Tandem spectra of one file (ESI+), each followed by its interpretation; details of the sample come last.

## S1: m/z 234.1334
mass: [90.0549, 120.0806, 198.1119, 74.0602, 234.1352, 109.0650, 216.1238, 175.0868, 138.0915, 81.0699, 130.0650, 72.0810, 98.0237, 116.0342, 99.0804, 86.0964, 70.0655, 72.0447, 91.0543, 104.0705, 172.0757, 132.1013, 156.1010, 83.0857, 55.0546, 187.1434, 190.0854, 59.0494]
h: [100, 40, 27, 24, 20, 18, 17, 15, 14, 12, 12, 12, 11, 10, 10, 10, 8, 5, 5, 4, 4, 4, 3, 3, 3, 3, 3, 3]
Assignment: Likely formula C10H19NO5 ([M+H]+, ion C10H20NO5+). Confidence 0.94. RT 1.1 min.
Peak assignments: 70.0655: C4H8N+ (loss of C6H12O5); 72.0447: C3H6NO+ (loss of C7H14O4); 72.0810: C4H10N+ (loss of C6H10O5); 74.0602: C3H8NO+ (loss of C7H12O4); 81.0699: C6H9+ (loss of C4H11NO5); 86.0964: C5H12N+ (loss of C5H8O5); 90.0549: C3H8NO2+ (loss of C7H12O3); 91.0543: C7H7+ (loss of C3H13NO5); 98.0237: C4H4NO2+ (loss of C6H16O3); 99.0804: C6H11O+ (loss of C4H9NO4); 109.0650: C7H9O+ (loss of C3H11NO4); 116.0342: C4H6NO3+ (loss of C6H14O2); 120.0806: C8H10N+ (loss of C2H10O5); 130.0650: C9H8N+ (loss of CH12O5); 138.0915: C8H12NO+ (loss of C2H8O4); 198.1119: C10H16NO3+ (loss of 2 H2O); 216.1238: C10H18NO4+ (loss of H2O); 234.1352: C10H20NO5+ precursor
Ranked candidates for C10H19NO5 [M+H]+: CC(O)C(C)(C)C(O)C(=O)NCCC(=O)O (0.20); CCC(C)(CO)C(O)C(=O)NCCC(=O)O (in silico) (0.10); CC(C)(CCO)C(O)C(=O)NCCC(=O)O (0.03); something else (0.67)

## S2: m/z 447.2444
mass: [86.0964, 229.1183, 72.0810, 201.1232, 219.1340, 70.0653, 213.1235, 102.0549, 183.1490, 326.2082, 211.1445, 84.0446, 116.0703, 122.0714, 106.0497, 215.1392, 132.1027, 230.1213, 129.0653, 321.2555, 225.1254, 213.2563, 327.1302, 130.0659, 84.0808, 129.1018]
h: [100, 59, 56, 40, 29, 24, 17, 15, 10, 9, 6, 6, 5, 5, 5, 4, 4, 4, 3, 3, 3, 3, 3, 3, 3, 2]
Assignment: Likely formula C19H34N4O8 ([M+H]+, ion C19H35N4O8+). Likely class: Polypeptides. Confidence 0.98. RT 1.2 min.
Peak assignments: 70.0653: C4H8N+; 72.0810: C4H10N+; 84.0446: C4H6NO+; 86.0964: C5H12N+; 102.0549: C4H8NO2+; 106.0497: C3H8NO3+; 116.0703: C5H10NO2+; 122.0714: C6H8N3+; 183.1490: C10H19N2O+; 201.1232: C9H17N2O3+; 211.1445: C11H19N2O2+; 213.1235: C10H17N2O3+; 215.1392: C10H19N2O3+; 219.1340: C9H19N2O4+; 229.1183: C10H17N2O4+; 326.2082: C16H28N3O4+ (loss of C3H7NO4)
Ranked candidates for C19H34N4O8 [M+H]+: CCC(C)C(NC(=O)C(CCC(=O)O)NC(=O)C(N)C(C)C)C(=O)NC(CO)C(=O)O (in silico) (0.16); something else (0.84)

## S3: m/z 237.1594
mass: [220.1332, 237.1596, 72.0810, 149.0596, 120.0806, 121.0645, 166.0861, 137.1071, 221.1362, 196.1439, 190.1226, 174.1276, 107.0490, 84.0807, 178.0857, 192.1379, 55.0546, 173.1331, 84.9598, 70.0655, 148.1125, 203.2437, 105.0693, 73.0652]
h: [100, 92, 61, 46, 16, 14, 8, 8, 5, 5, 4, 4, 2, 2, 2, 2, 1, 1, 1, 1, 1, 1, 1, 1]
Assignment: Likely formula C13H20N2O2 ([M+H]+, ion C13H21N2O2+). Likely class: Benzene and substituted derivatives. Confidence 0.97. RT 1.1 min.
Peak assignments: 72.0810: C4H10N+ (loss of C9H11NO2); 120.0806: C8H10N+ (loss of C5H11NO2); 121.0645: C8H9O+ (loss of C5H12N2O); 137.1071: C8H13N2+ (loss of C5H8O2); 149.0596: C9H9O2+ (loss of C4H12N2); 166.0861: C9H12NO2+ (loss of C4H9N); 174.1276: C12H16N+ (loss of CH5NO2); 190.1226: C12H16NO+ (loss of CH5NO); 220.1332: C13H18NO2+ (loss of NH3); 237.1596: C13H21N2O2+ precursor
Ranked candidates for C13H20N2O2 [M+H]+: N-(4-aminobutyl)-3-(2-hydroxyphenyl)propanamide, NCCCCNC(=O)CCc1ccccc1O (0.10); N-(4-aminobutyl)-3-(4-hydroxyphenyl)propanimidic acid, NCCCCNC(=O)CCc1ccc(O)cc1 (0.08); NCCCCNC(=O)CCc1cccc(O)c1 (in silico) (0.03); something else (0.79)

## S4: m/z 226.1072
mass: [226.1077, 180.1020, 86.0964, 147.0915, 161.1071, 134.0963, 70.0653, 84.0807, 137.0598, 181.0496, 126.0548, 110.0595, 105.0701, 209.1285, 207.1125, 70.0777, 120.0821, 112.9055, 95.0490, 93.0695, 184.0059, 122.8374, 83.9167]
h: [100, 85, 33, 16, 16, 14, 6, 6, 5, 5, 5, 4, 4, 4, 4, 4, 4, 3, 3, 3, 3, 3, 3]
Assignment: Likely formula C11H15NO4 ([M+H]+, ion C11H16NO4+). Likely class: Carboxylic acids and derivatives. Confidence 0.92. RT 1.2 min.
Peak assignments: 70.0653: C4H8N+ (loss of C7H8O4); 84.0807: C5H10N+ (loss of C6H6O4); 86.0964: C5H12N+ (loss of C6H4O4); 95.0490: C6H7O+ (loss of C5H9NO3); 105.0701: C8H9+ (loss of C3H7NO4); 110.0595: C6H8NO+ (loss of C5H8O3); 126.0548: C6H8NO2+ (loss of C5H8O2); 134.0963: C9H12N+ (loss of C2H4O4); 137.0598: C8H9O2+ (loss of C3H7NO2); 180.1020: C10H14NO2+ (loss of CH2O2); 181.0496: C9H9O4+ (loss of C2H7N); 226.1077: C11H16NO4+ precursor

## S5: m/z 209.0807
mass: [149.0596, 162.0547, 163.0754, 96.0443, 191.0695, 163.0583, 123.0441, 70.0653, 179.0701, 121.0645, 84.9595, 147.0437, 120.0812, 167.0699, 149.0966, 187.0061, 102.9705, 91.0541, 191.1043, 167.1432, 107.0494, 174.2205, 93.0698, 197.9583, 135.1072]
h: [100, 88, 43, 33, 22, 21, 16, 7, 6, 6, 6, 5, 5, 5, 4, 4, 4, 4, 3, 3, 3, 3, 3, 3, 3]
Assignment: Ion formula C11H13O4+; adduct and structure open. Confidence 0.92. RT 1.2 min.
Peak assignments: 121.0645: C8H9O+ (loss of C3H4O3); 123.0441: C7H7O2+ (loss of C4H6O2); 147.0437: C9H7O2+ (loss of C2H6O2); 149.0596: C9H9O2+ (loss of C2H4O2); 163.0754: C10H11O2+ (loss of CH2O2); 167.0699: C9H11O3+ (loss of C2H2O); 179.0701: C10H11O3+ (loss of CH2O); 191.0695: C11H11O3+ (loss of H2O)
Ranked candidates for C11H12O4 [M+H]+: 5-(3,4-Dihydroxybenzyl)-4,5-dihydrofuran-2(3H)-one, O=C1CCC(Cc2ccc(O)c(O)c2)O1 (0.24); 5-(3',5'-dihydroxyphenyl)-gamma-valerolactone, O=C1CCC(Cc2cc(O)cc(O)c2)O1 (0.08); something else (0.68)

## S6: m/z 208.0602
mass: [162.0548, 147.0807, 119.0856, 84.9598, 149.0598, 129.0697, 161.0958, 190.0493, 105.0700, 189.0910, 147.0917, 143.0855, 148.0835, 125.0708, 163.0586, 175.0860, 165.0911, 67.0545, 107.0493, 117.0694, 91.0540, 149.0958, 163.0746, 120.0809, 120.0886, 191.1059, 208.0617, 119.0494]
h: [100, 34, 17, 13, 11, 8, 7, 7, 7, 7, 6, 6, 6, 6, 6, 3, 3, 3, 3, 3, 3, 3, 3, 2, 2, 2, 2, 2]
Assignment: Ion formula C10H10NO4+; adduct and structure open. May be an in-source fragment. Confidence 0.94. RT 1.2 min.
Peak assignments: 105.0700: C8H9+ (loss of C2HNO4); 149.0598: C9H9O2+ (loss of CHNO2); 162.0548: C9H8NO2+ (loss of CH2O2); 190.0493: C10H8NO3+ (loss of H2O); 208.0617: C10H10NO4+ precursor

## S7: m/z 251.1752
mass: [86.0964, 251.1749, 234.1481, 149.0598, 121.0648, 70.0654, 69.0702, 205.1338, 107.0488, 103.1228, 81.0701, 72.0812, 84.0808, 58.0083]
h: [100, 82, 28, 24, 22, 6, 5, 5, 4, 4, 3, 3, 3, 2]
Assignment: Likely formula C14H22N2O2 ([M+H]+, ion C14H23N2O2+). Confidence 0.95. RT 1.2 min.
Peak assignments: 69.0702: C5H9+ (loss of C9H14N2O2); 70.0654: C4H8N+ (loss of C10H15NO2); 86.0964: C5H12N+ (loss of C9H11NO2); 121.0648: C8H9O+ (loss of C6H14N2O); 149.0598: C9H9O2+ (loss of C5H14N2); 205.1338: C12H17N2O+ (loss of C2H6O); 234.1481: C14H20NO2+ (loss of NH3); 251.1749: C14H23N2O2+ precursor
Ranked candidates for C14H22N2O2 [M+H]+: NCCCCCNC(=O)CCc1ccccc1O (in silico) (0.14); NCCCCCNC(=O)CCc1ccc(O)cc1 (in silico) (0.07); something else (0.79)

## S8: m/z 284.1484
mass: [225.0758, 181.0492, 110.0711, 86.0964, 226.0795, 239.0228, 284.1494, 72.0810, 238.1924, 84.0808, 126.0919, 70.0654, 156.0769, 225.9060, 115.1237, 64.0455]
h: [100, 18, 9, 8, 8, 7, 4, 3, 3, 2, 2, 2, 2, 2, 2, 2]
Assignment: Likely formula C14H22NO5 ([M]+, ion C14H22NO5+). Confidence 0.96. RT 1.2 min.
Peak assignments: 86.0964: C5H12N+ (loss of C9H10O5); 181.0492: C9H9O4+ (loss of C5H13NO); 225.0758: C11H13O5+ (loss of C3H9N); 284.1494: C14H22NO5+ precursor
Ranked candidates for C14H22NO5 [M]+: COc1cc(C(=O)OCC[N+](C)(C)C)cc(OC)c1O (in silico) (0.21); something else (0.79)

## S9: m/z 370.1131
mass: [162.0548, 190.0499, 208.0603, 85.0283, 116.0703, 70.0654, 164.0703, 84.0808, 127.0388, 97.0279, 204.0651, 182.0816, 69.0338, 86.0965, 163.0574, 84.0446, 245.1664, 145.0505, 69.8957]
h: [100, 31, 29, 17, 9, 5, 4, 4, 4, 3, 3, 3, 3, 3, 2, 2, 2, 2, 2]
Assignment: Ion formula C16H20NO9+; adduct and structure open. Confidence 1.00. RT 1.2 min.
Peak assignments: 70.0654: C4H8N+; 84.0808: C5H10N+; 85.0283: C4H5O2+; 116.0703: C5H10NO2+; 162.0548: C9H8NO2+; 164.0703: C9H10NO2+; 190.0499: C10H8NO3+ (loss of C6H12O6); 208.0603: C10H10NO4+ (loss of C6H10O5)

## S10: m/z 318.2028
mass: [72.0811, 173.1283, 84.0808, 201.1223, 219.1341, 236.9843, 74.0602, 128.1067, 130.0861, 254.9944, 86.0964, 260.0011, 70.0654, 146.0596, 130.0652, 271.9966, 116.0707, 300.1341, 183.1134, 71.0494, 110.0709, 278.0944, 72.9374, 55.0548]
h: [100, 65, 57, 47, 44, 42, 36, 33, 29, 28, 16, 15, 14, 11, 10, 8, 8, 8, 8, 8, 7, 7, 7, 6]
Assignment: Likely formula C14H27N3O5 ([M+H]+, ion C14H28N3O5+). Confidence 0.95. RT 1.2 min.
Peak assignments: 55.0548: C4H7+; 70.0654: C4H8N+; 71.0494: C4H7O+; 72.0811: C4H10N+; 74.0602: C3H8NO+; 84.0808: C5H10N+; 86.0964: C5H12N+; 110.0709: C5H8N3+; 116.0707: C5H10NO2+; 128.1067: C7H14NO+ (loss of C7H14N2O4); 130.0652: C9H8N+ (loss of C5H20N2O5); 130.0861: C6H12NO2+ (loss of C8H16N2O3); 146.0596: C9H8NO+ (loss of C5H20N2O4); 173.1283: C8H17N2O2+ (loss of C6H11NO3); 183.1134: C9H15N2O2+ (loss of C5H13NO3); 219.1341: C9H19N2O4+ (loss of C5H9NO)
Ranked candidates for C14H27N3O5 [M+H]+: Val-Thr-Val, CC(C)C(N)C(=O)NC(C(=O)NC(C(=O)O)C(C)C)C(C)O (0.49); something else (0.51)

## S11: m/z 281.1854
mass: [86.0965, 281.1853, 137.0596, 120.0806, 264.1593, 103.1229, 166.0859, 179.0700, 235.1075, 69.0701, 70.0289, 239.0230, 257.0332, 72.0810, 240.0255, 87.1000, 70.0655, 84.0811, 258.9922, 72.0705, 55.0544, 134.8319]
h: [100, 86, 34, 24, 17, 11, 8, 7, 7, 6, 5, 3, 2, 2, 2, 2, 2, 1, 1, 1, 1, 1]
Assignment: Likely formula C15H24N2O3 ([M+H]+, ion C15H25N2O3+). Confidence 0.96. RT 1.2 min.
Peak assignments: 69.0701: C5H9+; 70.0289: C3H4NO+; 86.0965: C5H12N+ (loss of C10H13NO3); 103.1229: C5H15N2+ (loss of C10H10O3); 120.0806: C8H10N+ (loss of C7H15NO3); 137.0596: C8H9O2+ (loss of C7H16N2O); 166.0859: C9H12NO2+ (loss of C6H13NO); 179.0700: C10H11O3+ (loss of C5H14N2); 264.1593: C15H22NO3+ (loss of NH3); 281.1853: C15H25N2O3+ precursor
Ranked candidates for C15H24N2O3 [M+H]+: COc1cc(CCC(=O)NCCCCCN)ccc1O (in silico) (0.21); something else (0.79)

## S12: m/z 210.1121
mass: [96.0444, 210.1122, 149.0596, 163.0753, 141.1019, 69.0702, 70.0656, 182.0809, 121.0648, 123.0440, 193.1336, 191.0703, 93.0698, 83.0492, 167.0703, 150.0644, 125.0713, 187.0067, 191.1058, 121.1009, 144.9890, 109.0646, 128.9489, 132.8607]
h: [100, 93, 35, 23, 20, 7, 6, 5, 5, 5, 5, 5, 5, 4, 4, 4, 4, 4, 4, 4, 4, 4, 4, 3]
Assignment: Ion formula C11H16NO3+; adduct and structure open. Confidence 0.99. RT 1.2 min.
Peak assignments: 69.0702: C5H9+ (loss of C6H7NO3); 70.0656: C4H8N+ (loss of C7H8O3); 83.0492: C5H7O+ (loss of C6H9NO2); 93.0698: C7H9+ (loss of C4H7NO3); 96.0444: C5H6NO+ (loss of C6H10O2); 121.0648: C8H9O+ (loss of C3H7NO2); 123.0440: C7H7O2+ (loss of C4H9NO); 149.0596: C9H9O2+ (loss of C2H7NO); 163.0753: C10H11O2+ (loss of CH5NO); 167.0703: C9H11O3+ (loss of C2H5N); 182.0809: C9H12NO3+ (loss of C2H4); 210.1122: C11H16NO3+ precursor

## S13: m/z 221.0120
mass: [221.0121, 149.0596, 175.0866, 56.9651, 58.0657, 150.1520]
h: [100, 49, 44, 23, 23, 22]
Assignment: Not annotated. RT 1.2 min.

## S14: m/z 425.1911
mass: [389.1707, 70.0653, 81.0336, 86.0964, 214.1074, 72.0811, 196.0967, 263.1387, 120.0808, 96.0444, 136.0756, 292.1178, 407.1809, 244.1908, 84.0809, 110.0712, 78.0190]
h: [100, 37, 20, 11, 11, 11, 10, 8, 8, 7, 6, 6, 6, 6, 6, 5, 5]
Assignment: Likely formula C20H28N2O8 ([M+H]+, ion C20H29N2O8+). Likely class: Carboxylic acids and derivatives. Confidence 0.97. RT 1.1 min.
Peak assignments: 70.0653: C4H8N+; 72.0811: C4H10N+; 78.0190: CH4NO3+; 81.0336: C5H5O+; 84.0809: C5H10N+; 86.0964: C5H12N+; 96.0444: C5H6NO+; 120.0808: C8H10N+; 136.0756: C8H10NO+; 196.0967: C10H14NO3+; 214.1074: C10H16NO4+; 263.1387: C14H19N2O3+ (loss of C6H10O5); 292.1178: C15H18NO5+ (loss of C5H11NO3); 389.1707: C20H25N2O6+ (loss of 2 H2O); 407.1809: C20H27N2O7+ (loss of H2O)
Ranked candidates for C20H28N2O8 [M+H]+: O=C(O)C(Cc1ccccc1)NC(=O)C1CCCN1CC(=O)C(O)C(O)C(O)CO (in silico) (0.10); O=C(O)C(Cc1ccccc1)NC(=O)C1CCCN1CC1(O)OC(CO)C(O)C1O (in silico) (0.09); something else (0.81)

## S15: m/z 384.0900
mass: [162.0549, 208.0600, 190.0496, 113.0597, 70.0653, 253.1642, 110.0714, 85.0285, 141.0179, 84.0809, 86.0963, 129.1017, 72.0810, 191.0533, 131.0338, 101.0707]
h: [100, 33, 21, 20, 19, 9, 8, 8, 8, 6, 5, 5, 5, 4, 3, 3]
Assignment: Likely formula C16H17NO10 ([M+H]+, ion C16H18NO10+). Likely class: Organooxygen compounds. Confidence 0.96. RT 1.2 min.
Peak assignments: 70.0653: C4H8N+; 72.0810: C4H10N+; 84.0809: C5H10N+; 85.0285: C4H5O2+; 86.0963: C5H12N+; 113.0597: C6H9O2+; 141.0179: C6H5O4+; 162.0549: C9H8NO2+; 190.0496: C10H8NO3+ (loss of C6H10O7); 208.0600: C10H10NO4+ (loss of C6H8O6)

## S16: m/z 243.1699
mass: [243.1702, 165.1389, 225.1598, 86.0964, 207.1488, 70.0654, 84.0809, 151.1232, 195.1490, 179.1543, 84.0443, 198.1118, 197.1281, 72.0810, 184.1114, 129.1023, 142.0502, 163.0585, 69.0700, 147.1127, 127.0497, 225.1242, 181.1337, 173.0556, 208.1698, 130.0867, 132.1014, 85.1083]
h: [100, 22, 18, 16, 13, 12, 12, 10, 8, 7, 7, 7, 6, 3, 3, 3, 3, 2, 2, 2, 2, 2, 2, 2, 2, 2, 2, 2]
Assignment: Ion formula C12H23N2O3+; adduct and structure open. Confidence 0.99. RT 1.1 min.
Peak assignments: 69.0700: C5H9+ (loss of C7H14N2O3); 70.0654: C4H8N+ (loss of C8H15NO3); 72.0810: C4H10N+ (loss of C8H13NO3); 84.0443: C4H6NO+ (loss of C8H17NO2); 84.0809: C5H10N+ (loss of C7H13NO3); 86.0964: C5H12N+ (loss of C7H11NO3); 127.0497: C5H7N2O2+ (loss of C7H16O); 129.1023: C6H13N2O+ (loss of C6H10O2); 130.0867: C6H12NO2+ (loss of C6H11NO); 132.1014: C6H14NO2+ (loss of C6H9NO); 142.0502: C6H8NO3+ (loss of C6H15N); 147.1127: C6H15N2O2+ (loss of C6H8O); 151.1232: C9H15N2+ (loss of C3H8O3); 165.1389: C10H17N2+ (loss of C2H6O3); 179.1543: C11H19N2+ (loss of CH2O2 + H2O); 181.1337: C10H17N2O+ (loss of C2H6O2); 195.1490: C11H19N2O+ (loss of CH4O2); 197.1281: C10H17N2O2+ (loss of C2H6O); 198.1118: C10H16NO3+ (loss of C2H7N); 207.1488: C12H19N2O+ (loss of 2 H2O); 225.1598: C12H21N2O2+ (loss of H2O); 243.1702: C12H23N2O3+ precursor

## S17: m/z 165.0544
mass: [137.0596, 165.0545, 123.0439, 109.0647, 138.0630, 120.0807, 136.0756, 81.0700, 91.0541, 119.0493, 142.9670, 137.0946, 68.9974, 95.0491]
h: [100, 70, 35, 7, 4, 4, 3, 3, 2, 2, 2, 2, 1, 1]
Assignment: Ion formula C9H9O3+; adduct and structure open. Confidence 1.00. RT 1.1 min.
Peak assignments: 109.0647: C7H9O+ (loss of C2O2); 123.0439: C7H7O2+ (loss of C2H2O); 137.0596: C8H9O2+ (loss of CO); 165.0545: C9H9O3+ precursor

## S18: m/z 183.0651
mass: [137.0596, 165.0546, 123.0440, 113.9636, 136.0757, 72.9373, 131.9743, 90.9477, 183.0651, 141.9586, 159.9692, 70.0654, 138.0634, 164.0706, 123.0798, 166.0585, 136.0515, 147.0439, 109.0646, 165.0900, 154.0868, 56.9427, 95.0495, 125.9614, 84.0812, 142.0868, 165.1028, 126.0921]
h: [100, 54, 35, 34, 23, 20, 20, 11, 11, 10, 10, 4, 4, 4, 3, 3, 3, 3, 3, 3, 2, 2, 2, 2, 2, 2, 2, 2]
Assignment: Likely formula C9H10O4 ([M+H]+, ion C9H11O4+). Confidence 0.93. RT 1.2 min.
Peak assignments: 123.0440: C7H7O2+ (loss of C2H4O2); 137.0596: C8H9O2+ (loss of CH2O2); 165.0546: C9H9O3+ (loss of H2O); 183.0651: C9H11O4+ precursor
Ranked candidates for C9H10O4 [M+H]+: Hydroxyphenyllactic acid, O=C(O)C(O)Cc1ccc(O)cc1 (0.11); 3,5-Dihydroxyphenylpropionoic acid, O=C(O)CCc1cc(O)cc(O)c1 (0.08); O=C(O)CCc1ccc(O)cc1O (0.06); Dihydrocaffeic acid, O=C(O)CCc1ccc(O)c(O)c1 (0.05); Dictyofuran A, Cc1cc2c(o1)CC(O)C(O)C2=O (0.04); something else (0.66)

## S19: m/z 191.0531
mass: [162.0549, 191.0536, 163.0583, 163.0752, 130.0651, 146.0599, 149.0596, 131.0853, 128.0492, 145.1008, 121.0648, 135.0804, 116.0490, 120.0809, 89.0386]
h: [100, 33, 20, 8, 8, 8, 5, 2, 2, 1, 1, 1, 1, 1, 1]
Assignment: Not annotated. RT 1.2 min.

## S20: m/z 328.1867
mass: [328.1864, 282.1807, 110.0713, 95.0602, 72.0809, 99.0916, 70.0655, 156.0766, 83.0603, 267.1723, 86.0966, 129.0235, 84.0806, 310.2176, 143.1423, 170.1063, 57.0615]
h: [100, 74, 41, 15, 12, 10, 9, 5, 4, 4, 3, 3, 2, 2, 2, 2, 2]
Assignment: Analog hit: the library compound | CCCCCCCCC(=O)NC(Cc1c[nH]cn1)C(=O)O | [M+H]+ | delta +31.9898 | +O2. That gives C15H25N3O5 ([M+H]+). The scaffold is a hypothesis. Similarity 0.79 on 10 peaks. RT 1.3 min.
Peak assignments: 70.0655: C4H8N+; 72.0809: C4H10N+; 83.0603: C4H7N2+; 84.0806: C5H10N+; 86.0966: C5H12N+; 95.0602: C5H7N2+; 110.0713: C5H8N3+; 156.0766: C6H10N3O2+ (loss of C9H16O3); 282.1807: C14H24N3O3+ (loss of CH2O2); 328.1864: C15H26N3O5+ precursor

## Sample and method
Sample origin: Homo sapiens
Acquired on: Q Exactive
Preparation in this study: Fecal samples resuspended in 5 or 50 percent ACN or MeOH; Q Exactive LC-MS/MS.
Sample metadata: material: feces; extract: 50% methanol
Title: Fecal characterization test dataset
Keywords: feces
